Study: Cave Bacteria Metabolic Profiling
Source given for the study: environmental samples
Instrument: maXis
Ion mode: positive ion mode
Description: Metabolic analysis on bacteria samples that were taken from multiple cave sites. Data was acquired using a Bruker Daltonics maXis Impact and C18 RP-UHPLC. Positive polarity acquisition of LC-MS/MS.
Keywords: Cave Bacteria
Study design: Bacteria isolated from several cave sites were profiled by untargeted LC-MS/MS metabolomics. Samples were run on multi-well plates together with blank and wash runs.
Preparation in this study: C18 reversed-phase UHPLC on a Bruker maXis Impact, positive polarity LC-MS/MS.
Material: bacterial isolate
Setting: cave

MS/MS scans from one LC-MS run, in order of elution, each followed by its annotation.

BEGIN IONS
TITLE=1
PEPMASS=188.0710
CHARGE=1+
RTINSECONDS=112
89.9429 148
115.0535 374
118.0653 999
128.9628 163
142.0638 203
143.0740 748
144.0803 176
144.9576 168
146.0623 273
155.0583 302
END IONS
Composition C11H10NO2+; not identified further. (p = 1.00).
Assigned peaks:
- 115.0535 C9H7+ (C2H3NO2 lost)
- 118.0653 C8H8N+ (C3H2O2 lost)
- 142.0638 C10H8N+ (CH2O2 lost)

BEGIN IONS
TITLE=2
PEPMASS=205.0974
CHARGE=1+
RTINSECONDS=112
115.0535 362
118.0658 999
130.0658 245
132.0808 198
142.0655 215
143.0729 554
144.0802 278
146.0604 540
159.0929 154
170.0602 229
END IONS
C11H12N2O2, seen as [M+H]+. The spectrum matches Tryptophan, NC(Cc1c[nH]c2ccccc12)C(=O)O (MSI level 2). (Organoheterocyclic compounds > Indoles and derivatives).
Assigned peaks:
- 115.0535 C9H7+ (C2H6N2O2 lost)
- 118.0658 C8H8N+ (piece *c1c[nH]c2ccccc12)
- 130.0658 C9H8N+ indolylmethyl (quinolinium)
- 132.0808 C9H10N+ (piece *Cc1c[nH]c2ccccc12)
- 142.0655 C10H8N+ (CH5NO2 lost)
- 144.0802 C10H10N+ (CH3NO2 lost)
- 146.0604 C9H8NO+ (C2H5NO lost)
- 159.0929 C10H11N2+ tryptophan immonium
- 170.0602 C11H8NO+ (H2O + NH3 lost)

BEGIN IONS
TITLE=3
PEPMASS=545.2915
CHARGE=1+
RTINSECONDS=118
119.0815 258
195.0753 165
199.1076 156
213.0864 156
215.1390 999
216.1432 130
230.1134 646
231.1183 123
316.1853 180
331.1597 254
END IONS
C23H41N6O9+; most likely C23H40N6O9 as [M+H]+. No structure assigned. Class: Carboxylic acids and derivatives. (p = 0.97).
Assigned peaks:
- 119.0815 C4H11N2O2+
- 199.1076 C9H15N2O3+
- 215.1390 C10H19N2O3+
- 230.1134 C9H16N3O4+
Possible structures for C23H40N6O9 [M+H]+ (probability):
- CC(C)C(NC(=O)C1CCCN1C(=O)C(NC(=O)C(CCC(N)=O)NC(=O)C(N)C(C)O)C(C)O)C(=O)O (in silico), p=0.22
- none of these, p=0.78

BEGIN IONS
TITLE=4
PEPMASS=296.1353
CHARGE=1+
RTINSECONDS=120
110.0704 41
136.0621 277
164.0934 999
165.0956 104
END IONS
C12H18N5O4+; most likely C12H17N5O4 as [M+H]+. No structure assigned. Class: Purine nucleosides. (p = 0.91).
Assigned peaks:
- 110.0704 C5H8N3+ (C7H10N2O4 lost)
- 164.0934 C7H10N5+ (C5H8O4 lost)
Possible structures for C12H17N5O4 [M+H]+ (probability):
- n6-ethyladenosine, CCNc1ncnc2c1ncn2C1OC(CO)C(O)C1O, p=0.37
- none of these, p=0.63

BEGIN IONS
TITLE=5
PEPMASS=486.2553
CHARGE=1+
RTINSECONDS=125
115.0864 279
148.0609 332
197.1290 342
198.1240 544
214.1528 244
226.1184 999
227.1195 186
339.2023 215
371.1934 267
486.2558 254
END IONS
C21H36N5O8+; most likely C21H35N5O8 as [M+H]+. No structure assigned. (p = 0.95).
Assigned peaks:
- 115.0864 C5H11N2O+
- 197.1290 C10H17N2O2+
- 198.1240 C9H16N3O2+
- 214.1528 C10H20N3O2+
- 226.1184 C10H16N3O3+
- 371.1934 C16H27N4O6+ (C5H9NO2 lost)
- 486.2558 precursor

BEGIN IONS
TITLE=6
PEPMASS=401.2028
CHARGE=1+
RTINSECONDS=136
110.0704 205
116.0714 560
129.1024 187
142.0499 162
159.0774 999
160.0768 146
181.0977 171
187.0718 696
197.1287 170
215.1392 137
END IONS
C17H29N4O7+; most likely C17H28N4O7 as [M+H]+. No structure assigned. (p = 0.93).
Assigned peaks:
- 110.0704 C5H8N3+
- 116.0714 C5H10NO2+
- 129.1024 C6H13N2O+
- 142.0499 C6H8NO3+
- 159.0774 C6H11N2O3+
- 160.0768 C10H10NO+
- 181.0977 C9H13N2O2+
- 187.0718 C7H11N2O4+
- 197.1287 C10H17N2O2+
- 215.1392 C10H19N2O3+ (C7H10N2O4 lost)

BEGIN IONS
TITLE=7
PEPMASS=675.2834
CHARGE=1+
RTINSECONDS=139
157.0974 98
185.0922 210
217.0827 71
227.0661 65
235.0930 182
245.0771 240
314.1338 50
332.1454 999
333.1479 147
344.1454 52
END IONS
C27H43N6O14+; most likely C27H42N6O14 as [M+H]+. No structure assigned. Class: Polypeptides. (p = 0.98).
Assigned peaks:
- 157.0974 C7H13N2O2+
- 185.0922 C8H13N2O3+

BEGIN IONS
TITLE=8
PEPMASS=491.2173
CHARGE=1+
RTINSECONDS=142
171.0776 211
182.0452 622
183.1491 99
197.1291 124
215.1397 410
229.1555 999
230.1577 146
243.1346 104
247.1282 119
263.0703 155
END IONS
C20H35N4O8S+; most likely C20H34N4O8S as [M+H]+. No structure assigned. Class: Polypeptides. (p = 0.94).
Assigned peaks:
- 171.0776 C7H11N2O3+
- 182.0452 C8H8NO4+
- 183.1491 C10H19N2O+
- 197.1291 C10H17N2O2+
- 215.1397 C10H19N2O3+
- 229.1555 C11H21N2O3+
- 243.1346 C11H19N2O4+

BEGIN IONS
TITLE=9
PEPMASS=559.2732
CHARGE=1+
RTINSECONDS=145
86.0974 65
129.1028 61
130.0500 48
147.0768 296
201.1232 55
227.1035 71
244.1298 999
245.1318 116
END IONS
C23H39N6O10+; most likely C23H38N6O10 as [M+H]+. No structure assigned. Class: Polypeptides. (p = 0.94).
Assigned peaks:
- 86.0974 C5H12N+
- 129.1028 C6H13N2O+
- 130.0500 C5H8NO3+
- 147.0768 C5H11N2O3+
- 201.1232 C9H17N2O3+
- 244.1298 C10H18N3O4+

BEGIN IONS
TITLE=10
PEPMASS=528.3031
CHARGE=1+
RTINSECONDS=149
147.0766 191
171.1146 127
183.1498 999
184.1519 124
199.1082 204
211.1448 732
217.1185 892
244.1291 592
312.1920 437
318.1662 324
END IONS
C24H42N5O8+; most likely C24H41N5O8 as [M+H]+. No structure assigned. Class: Polypeptides. (p = 0.96).
Assigned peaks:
- 147.0766 C5H11N2O3+
- 171.1146 C8H15N2O2+
- 183.1498 C10H19N2O+
- 199.1082 C9H15N2O3+
- 211.1448 C11H19N2O2+
- 217.1185 C9H17N2O4+
- 244.1291 C10H18N3O4+
- 312.1920 C15H26N3O4+
- 318.1662 C13H24N3O6+
Possible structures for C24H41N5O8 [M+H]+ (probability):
- CC(C)CC(NC(=O)C1CCCN1)C(=O)NC(C(=O)N1CCCC1C(=O)NC(C(=O)O)C(C)O)C(C)O (in silico), p=0.13
- CCC(C)C(NC(=O)C1CCCN1)C(=O)NC(C(=O)N1CCCC1C(=O)NC(C(=O)O)C(C)O)C(C)O (in silico), p=0.05
- none of these, p=0.82

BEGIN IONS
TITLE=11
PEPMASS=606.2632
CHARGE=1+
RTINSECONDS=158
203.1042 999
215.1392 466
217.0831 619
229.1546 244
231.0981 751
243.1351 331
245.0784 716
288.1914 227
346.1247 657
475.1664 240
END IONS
C24H40N5O13+; most likely C24H39N5O13 as [M+H]+. No structure assigned. (p = 0.97).
Assigned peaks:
- 203.1042 C8H15N2O4+
- 215.1392 C10H19N2O3+
- 217.0831 C8H13N2O5+
- 229.1546 C11H21N2O3+
- 231.0981 C9H15N2O5+
- 243.1351 C11H19N2O4+
- 288.1914 C13H26N3O4+
Possible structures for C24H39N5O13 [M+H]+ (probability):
- CCC(C)C(NC(=O)C(CCC(=O)O)NC(=O)C(CC(=O)O)NC(=O)C(CCC(=O)O)NC(=O)C(N)C(C)O)C(=O)O (in silico), p=0.06
- CC(C)CC(NC(=O)C(CCC(=O)O)NC(=O)C(CC(=O)O)NC(=O)C(CCC(=O)O)NC(=O)C(N)C(C)O)C(=O)O (in silico), p=0.04
- none of these, p=0.90

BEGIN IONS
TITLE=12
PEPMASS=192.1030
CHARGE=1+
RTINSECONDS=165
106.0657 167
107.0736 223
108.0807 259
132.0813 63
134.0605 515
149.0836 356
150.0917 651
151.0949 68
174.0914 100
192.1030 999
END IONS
Composition C11H14NO2+; not identified further. Class: Pyridines and derivatives. (p = 1.00).
Assigned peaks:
- 106.0657 C7H8N+ (C4H6O2 lost)
- 108.0807 C7H10N+ (C4H4O2 lost)
- 132.0813 C9H10N+ (C2H4O2 lost)
- 134.0605 C8H8NO+ (C3H6O lost)
- 150.0917 C9H12NO+ (C2H2O lost)
- 174.0914 C11H12NO+ (H2O lost)
- 192.1030 precursor

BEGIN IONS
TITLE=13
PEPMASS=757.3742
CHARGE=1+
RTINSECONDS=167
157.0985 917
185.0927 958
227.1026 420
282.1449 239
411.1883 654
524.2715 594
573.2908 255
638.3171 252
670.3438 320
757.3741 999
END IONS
C32H53N8O13+; most likely C32H52N8O13 as [M+H]+. No structure assigned. Class: Polypeptides. (p = 0.95).
Assigned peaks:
- 157.0985 C7H13N2O2+
- 185.0927 C8H13N2O3+
- 670.3438 C29H48N7O11+ (C3H5NO2 lost)
- 757.3741 precursor

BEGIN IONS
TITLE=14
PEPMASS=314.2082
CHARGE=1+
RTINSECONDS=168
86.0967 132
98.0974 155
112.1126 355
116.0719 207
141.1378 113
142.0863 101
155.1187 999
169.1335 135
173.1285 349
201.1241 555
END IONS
Composition C15H28N3O4+; not identified further. (p = 0.99).
Assigned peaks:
- 86.0967 C5H12N+
- 98.0974 C6H12N+
- 112.1126 C7H14N+
- 116.0719 C5H10NO2+ (C10H18N2O2 lost)
- 141.1378 C8H17N2+ (C7H11NO4 lost)
- 142.0863 C7H12NO2+ (C8H16N2O2 lost)
- 155.1187 C8H15N2O+ (C7H13NO3 lost)
- 169.1335 C9H17N2O+ (C6H11NO3 lost)
- 173.1285 C8H17N2O2+ (C7H11NO2 lost)
- 201.1241 C9H17N2O3+ (C6H11NO lost)

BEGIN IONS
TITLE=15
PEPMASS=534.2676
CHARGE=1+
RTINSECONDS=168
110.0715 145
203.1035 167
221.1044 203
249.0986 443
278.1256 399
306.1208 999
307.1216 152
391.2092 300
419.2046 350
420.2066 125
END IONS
C24H36N7O7+; most likely C24H35N7O7 as [M+H]+. No structure assigned. (p = 0.99).
Assigned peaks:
- 110.0715 C5H8N3+
- 306.1208 C13H16N5O4+

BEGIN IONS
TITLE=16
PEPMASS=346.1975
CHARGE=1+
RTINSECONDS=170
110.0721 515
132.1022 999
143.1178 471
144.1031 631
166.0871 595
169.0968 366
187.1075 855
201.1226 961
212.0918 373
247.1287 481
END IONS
C15H28N3O6+; most likely C15H27N3O6 as [M+H]+. No structure assigned. (p = 0.93).
Assigned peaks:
- 110.0721 C5H8N3+
- 132.1022 C6H14NO2+
- 143.1178 C7H15N2O+
- 144.1031 C7H14NO2+
- 166.0871 C9H12NO2+ (C6H16N2O4 lost)
- 169.0968 C8H13N2O2+ (C7H15NO4 lost)
- 187.1075 C8H15N2O3+ (C7H13NO3 lost)
- 201.1226 C9H17N2O3+ (C6H11NO3 lost)
- 212.0918 C10H14NO4+ (C5H14N2O2 lost)
- 247.1287 C10H19N2O5+ (C5H9NO lost)
Possible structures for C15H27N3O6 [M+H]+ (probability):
- Val-Asp-Leu, CC(C)CC(NC(=O)C(CC(=O)O)NC(=O)C(N)C(C)C)C(=O)O, p=0.11
- none of these, p=0.89

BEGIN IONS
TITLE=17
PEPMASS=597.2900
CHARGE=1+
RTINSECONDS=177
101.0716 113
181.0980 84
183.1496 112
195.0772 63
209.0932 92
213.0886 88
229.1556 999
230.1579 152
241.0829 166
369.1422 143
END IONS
C26H41N6O10+; most likely C26H40N6O10 as [M+H]+. No structure assigned. (p = 0.93).
Assigned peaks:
- 101.0716 C4H9N2O+
- 181.0980 C9H13N2O2+
- 183.1496 C10H19N2O+
- 195.0772 C9H11N2O3+
- 209.0932 C10H13N2O3+
- 229.1556 C11H21N2O3+
- 369.1422 C15H21N4O7+
Possible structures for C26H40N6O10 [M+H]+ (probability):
- CCC(C)C(NC(=O)C1CCCN1C(=O)C(CCC(N)=O)NC(=O)C(CCC(=O)O)NC(=O)C1CCC(=O)N1)C(=O)O (in silico), p=0.11
- CC(C)CC(NC(=O)C1CCCN1C(=O)C(CCC(N)=O)NC(=O)C(CCC(=O)O)NC(=O)C1CCC(=O)N1)C(=O)O (in silico), p=0.03
- none of these, p=0.86

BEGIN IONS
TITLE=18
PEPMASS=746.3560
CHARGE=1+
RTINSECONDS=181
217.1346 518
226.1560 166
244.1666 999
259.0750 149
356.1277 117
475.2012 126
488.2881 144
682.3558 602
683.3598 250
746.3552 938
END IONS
C35H52N7O9S+; most likely C35H51N7O9S as [M+H]+. No structure assigned. Class: Polypeptides. (p = 0.96).
Assigned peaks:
- 226.1560 C11H20N3O2+
- 244.1666 C11H22N3O3+
- 746.3552 precursor
Possible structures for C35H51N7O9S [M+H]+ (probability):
- CS(=O)CCC(NC(=O)C1CCC(=O)N1)C(=O)N1CCCC1C(=O)NC(Cc1ccccc1)C(=O)N1CCCC1C(=O)NC(CCCCN)C(=O)O (in silico), p=0.20
- none of these, p=0.80

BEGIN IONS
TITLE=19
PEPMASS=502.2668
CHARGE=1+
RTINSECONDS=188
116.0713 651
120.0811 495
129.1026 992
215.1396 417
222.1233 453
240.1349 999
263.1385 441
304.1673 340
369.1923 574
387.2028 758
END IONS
C25H36N5O6+; most likely C25H35N5O6 as [M+H]+. No structure assigned. (p = 0.96).
Assigned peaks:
- 116.0713 C5H10NO2+
- 120.0811 C8H10N+
- 129.1026 C6H13N2O+
- 215.1396 C10H19N2O3+
- 222.1233 C11H16N3O2+
- 240.1349 C11H18N3O3+
- 263.1385 C14H19N2O3+
- 369.1923 C20H25N4O3+ (C5H11NO3 lost)
- 387.2028 C20H27N4O4+ (C5H9NO2 lost)

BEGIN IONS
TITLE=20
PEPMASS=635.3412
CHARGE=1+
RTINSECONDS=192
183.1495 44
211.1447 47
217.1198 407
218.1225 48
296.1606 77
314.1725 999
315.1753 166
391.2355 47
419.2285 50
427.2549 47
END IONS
C30H47N6O9+; most likely C30H46N6O9 as [M+H]+. No structure assigned. Class: Polypeptides. (p = 0.92).
Assigned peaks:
- 183.1495 C10H19N2O+
- 211.1447 C11H19N2O2+
- 296.1606 C14H22N3O4+
Possible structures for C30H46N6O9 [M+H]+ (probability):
- CC(C)CC(NC(=O)C1CCCN1C(=O)C1CCC(=O)N1)C(=O)N1CCCC1C(=O)N1CCCC1C(=O)NC(C(=O)O)C(C)O (in silico), p=0.13
- CCC(C)C(NC(=O)C1CCCN1C(=O)C1CCC(=O)N1)C(=O)N1CCCC1C(=O)N1CCCC1C(=O)NC(C(=O)O)C(C)O (in silico), p=0.03
- none of these, p=0.84
